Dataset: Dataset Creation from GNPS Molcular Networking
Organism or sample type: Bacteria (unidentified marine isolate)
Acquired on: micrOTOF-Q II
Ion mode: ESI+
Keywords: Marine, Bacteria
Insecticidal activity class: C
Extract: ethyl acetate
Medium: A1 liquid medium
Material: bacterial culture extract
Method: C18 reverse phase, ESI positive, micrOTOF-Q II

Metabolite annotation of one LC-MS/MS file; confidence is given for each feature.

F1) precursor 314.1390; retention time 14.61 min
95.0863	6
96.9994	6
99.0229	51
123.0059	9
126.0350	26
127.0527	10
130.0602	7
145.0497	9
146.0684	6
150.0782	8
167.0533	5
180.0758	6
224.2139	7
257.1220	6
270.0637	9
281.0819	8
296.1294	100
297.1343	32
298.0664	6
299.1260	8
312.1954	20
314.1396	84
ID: Ion formula probably C18H20NO4+. Estimated probability 0.65.
Annotated peaks: 95.0863: C7H11+; 127.0527: C10H7+; 145.0497: C6H9O4+; 296.1294: C18H18NO3+ (loss of H2O); 314.1396: C18H20NO4+ (precursor)

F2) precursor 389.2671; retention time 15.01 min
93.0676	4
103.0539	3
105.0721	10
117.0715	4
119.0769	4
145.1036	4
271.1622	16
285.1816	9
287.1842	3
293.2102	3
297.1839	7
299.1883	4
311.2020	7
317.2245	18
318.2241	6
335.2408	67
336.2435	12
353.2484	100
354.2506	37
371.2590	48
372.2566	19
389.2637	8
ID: Composition C24H37O4+; not identified further. Possibly formed in the source. Estimated probability 1.00.
Annotated peaks: 285.1816: C19H25O2+; 311.2020: C21H27O2+ (loss of C3H10O2); 317.2245: C24H29+ (loss of H8O4); 353.2484: C24H33O2+ (loss of 2 H2O); 371.2590: C24H35O3+ (loss of H2O); 389.2637: C24H37O4+ (precursor)

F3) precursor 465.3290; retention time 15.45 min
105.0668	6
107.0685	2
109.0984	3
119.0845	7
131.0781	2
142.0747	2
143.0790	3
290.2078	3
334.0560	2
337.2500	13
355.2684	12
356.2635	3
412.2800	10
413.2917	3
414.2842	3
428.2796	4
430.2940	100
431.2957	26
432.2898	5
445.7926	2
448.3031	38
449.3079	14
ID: C26H45N2O5+; most likely C26H41NO5 as [M+NH4]+. No structure assigned. Likely class: Steroids and steroid derivatives. Estimated probability 0.93.
Annotated peaks: 105.0668: C3H9N2O2+; 119.0845: C9H11+; 412.2800: C26H38NO3+ (loss of 2 H2O + NH3); 430.2940: C26H40NO4+ (loss of H2O + NH3); 448.3031: C26H42NO5+ (loss of NH3)

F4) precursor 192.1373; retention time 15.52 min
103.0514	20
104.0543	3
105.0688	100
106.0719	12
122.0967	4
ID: Composition C12H18NO+; not identified further. Estimated probability 1.00.
Annotated peaks: 105.0688: C8H9+ (loss of C4H9NO); 122.0967: C8H12N+ (loss of C4H6O)

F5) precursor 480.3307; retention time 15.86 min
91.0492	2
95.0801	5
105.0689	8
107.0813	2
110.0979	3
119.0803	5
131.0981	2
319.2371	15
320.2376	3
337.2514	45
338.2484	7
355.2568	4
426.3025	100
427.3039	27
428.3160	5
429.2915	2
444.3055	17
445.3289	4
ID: C27H46NO6+; most likely C27H45NO6 as [M+H]+. No structure assigned. Likely class: Steroids and steroid derivatives. Estimated probability 0.96.
Annotated peaks: 105.0689: C8H9+; 319.2371: C24H31+; 337.2514: C24H33O+; 338.2484: C16H36NO6+; 426.3025: C27H40NO3+ (loss of 3 H2O); 444.3055: C27H42NO4+ (loss of 2 H2O)

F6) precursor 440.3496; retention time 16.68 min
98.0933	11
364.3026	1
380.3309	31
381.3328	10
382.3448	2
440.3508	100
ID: C29H46NO2+; most likely C29H45NO2 as [M+H]+. No structure assigned. Estimated probability 0.98.
Annotated peaks: 380.3309: C27H42N+ (loss of C2H4O2); 382.3448: C27H44N+ (loss of C2H2O2); 440.3508: C29H46NO2+ (precursor)
Possible structures for C29H45NO2 [M+H]+ (probability): 0.10 CC(=O)OC1CCC2(C)C(=CCC3C2CCC2(C)C3CC3C2C(C)C2CCC(C)CN23)C1; 0.03 CC(=O)OC1CC2C3CC=C4CC=CCC4(C)C3CCC2(C)C1C(C)C1CCC(C)CN1 (in silico); 0.87 something else

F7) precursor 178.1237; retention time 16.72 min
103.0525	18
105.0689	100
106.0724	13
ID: Composition C11H16NO+; not identified further. Estimated probability 1.00.
Annotated peaks: 103.0525: C8H7+ (loss of C3H9NO); 105.0689: C8H9+ (loss of C3H7NO)

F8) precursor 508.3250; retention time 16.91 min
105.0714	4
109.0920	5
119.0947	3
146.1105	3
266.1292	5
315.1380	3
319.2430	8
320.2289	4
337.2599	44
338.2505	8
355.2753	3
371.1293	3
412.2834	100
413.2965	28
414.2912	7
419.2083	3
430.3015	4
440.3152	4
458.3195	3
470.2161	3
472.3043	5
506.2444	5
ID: Composition C28H46NO7+; not identified further. This ion alone may not settle the call. Estimated probability 0.94.
Annotated peaks: 319.2430: C17H35O5+; 338.2505: C16H36NO6+; 412.2834: C26H38NO3+ (loss of C2H8O4); 472.3043: C28H42NO5+ (loss of 2 H2O)
